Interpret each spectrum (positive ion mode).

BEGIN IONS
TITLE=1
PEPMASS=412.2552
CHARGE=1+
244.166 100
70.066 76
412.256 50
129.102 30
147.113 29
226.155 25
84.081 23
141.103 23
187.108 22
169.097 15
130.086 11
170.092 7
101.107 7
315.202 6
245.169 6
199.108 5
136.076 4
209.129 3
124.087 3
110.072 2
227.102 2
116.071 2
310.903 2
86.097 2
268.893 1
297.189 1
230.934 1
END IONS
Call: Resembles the [M+H]+ spectrum of prolylprolyllysine (NCCCCC(NC(=O)C1CCCN1C(=O)C1CCCN1)C(=O)O, m/z 341.2183); the precursor differs by +C3H5NO. Ion C19H34N5O5+, neutral C19H33N5O5. The formula is firmer than the structure. It comes off at 0.3 min.
Peaks: 70.066: C4H8N+ | 84.081: C5H10N+ | 86.097: C5H12N+ | 101.107: C5H13N2+ | 110.072: C5H8N3+ | 116.071: C5H10NO2+ | 129.102: C6H13N2O+ | 130.086: C6H12NO2+ | 136.076: C8H10NO+ | 141.103: C7H13N2O+ | 147.113: C6H15N2O2+ | 169.097: C8H13N2O2+ | 187.108: C8H15N2O3+ | 209.129: C11H17N2O2+ | 226.155: C11H20N3O2+ | 244.166: C11H22N3O3+ | 315.202: C14H27N4O4+ | 412.256: C19H34N5O5+ (precursor)

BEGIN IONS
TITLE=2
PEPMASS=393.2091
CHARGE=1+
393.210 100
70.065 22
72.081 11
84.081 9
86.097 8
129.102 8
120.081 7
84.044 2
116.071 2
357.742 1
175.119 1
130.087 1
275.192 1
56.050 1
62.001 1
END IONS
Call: Level 4: C14H28N6O7 | [M+H]+. It comes off at 2.5 min.
Peaks: 56.050: C3H6N+ | 70.065: C4H8N+ | 72.081: C4H10N+ | 84.044: C4H6NO+ | 84.081: C5H10N+ | 86.097: C5H12N+ | 116.071: C5H10NO2+ | 120.081: C8H10N+ | 129.102: C6H13N2O+ | 130.087: C6H12NO2+ | 175.119: C6H15N4O2+ | 393.210: C14H29N6O7+ (precursor)

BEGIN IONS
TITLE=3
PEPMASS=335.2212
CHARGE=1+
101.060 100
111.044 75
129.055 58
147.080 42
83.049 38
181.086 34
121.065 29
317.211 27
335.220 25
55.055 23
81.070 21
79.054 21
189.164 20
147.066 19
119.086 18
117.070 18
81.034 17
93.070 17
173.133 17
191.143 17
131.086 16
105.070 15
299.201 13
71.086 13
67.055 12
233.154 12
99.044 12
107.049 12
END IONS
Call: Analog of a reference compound (CCC=CCC(O)C=CC1C(O)CC2OC(=CCCCC(=O)O)CC21); mass difference -15.9949, -O. So [M+H]+ of C20H30O4. Treat the relationship as a lead only. It comes off at 3.9 min.
Peaks: 55.055: C4H7+ | 67.055: C5H7+ | 79.054: C6H7+ | 81.070: C6H9+ | 83.049: C5H7O+ | 93.070: C7H9+ | 101.060: C5H9O2+ | 105.070: C8H9+ | 111.044: C6H7O2+ | 117.070: C9H9+ | 119.086: C9H11+ | 121.065: C8H9O+ | 129.055: C6H9O3+ | 131.086: C10H11+ | 147.066: C6H11O4+ | 147.080: C10H11O+ | 181.086: C10H13O3+ | 299.201: C20H27O2+ | 317.211: C20H29O3+ | 335.220: C20H31O4+ (precursor)

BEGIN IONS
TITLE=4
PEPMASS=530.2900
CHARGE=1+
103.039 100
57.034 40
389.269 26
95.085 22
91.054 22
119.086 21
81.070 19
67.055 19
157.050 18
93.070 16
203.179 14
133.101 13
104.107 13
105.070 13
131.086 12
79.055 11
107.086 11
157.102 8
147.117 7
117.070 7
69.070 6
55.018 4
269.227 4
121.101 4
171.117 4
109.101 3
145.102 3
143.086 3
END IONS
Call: Best ion formula, uncertain: C26H45NO8P+. It comes off at 6.2 min.
Peaks: 55.018: C3H3O+ | 57.034: C3H5O+ | 67.055: C5H7+ | 69.070: C5H9+ | 79.055: C6H7+ | 81.070: C6H9+ | 91.054: C7H7+ | 93.070: C7H9+ | 95.085: C7H11+ | 103.039: C4H7O3+ | 104.107: C5H14NO+ | 105.070: C8H9+ | 107.086: C8H11+ | 117.070: C9H9+ | 119.086: C9H11+ | 131.086: C10H11+ | 133.101: C10H13+ | 147.117: C11H15+ | 157.050: C7H9O4+ | 157.102: C12H13+ | 203.179: C15H23+ | 389.269: C24H37O4+

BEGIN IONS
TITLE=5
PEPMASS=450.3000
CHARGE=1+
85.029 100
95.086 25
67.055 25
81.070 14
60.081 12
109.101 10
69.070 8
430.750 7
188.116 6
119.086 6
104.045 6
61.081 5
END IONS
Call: Ion C29H40NO3+; neutral C29H39NO3, RDBE 11; structure open. It comes off at 6.5 min.
Peaks: 60.081: C3H10N+ | 67.055: C5H7+ | 69.070: C5H9+ | 81.070: C6H9+ | 85.029: C4H5O2+ | 95.086: C7H11+ | 109.101: C8H13+ | 119.086: C9H11+

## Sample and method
Organism: Mus musculus
MS platform: Q Exactive
Study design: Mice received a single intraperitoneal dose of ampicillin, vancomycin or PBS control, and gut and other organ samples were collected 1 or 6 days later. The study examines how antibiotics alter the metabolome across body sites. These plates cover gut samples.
Extract: methanol-water (1:1)
Method: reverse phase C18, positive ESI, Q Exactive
Project: ABX 3D Mouse Plates 1-16
Tags: 3DMouse
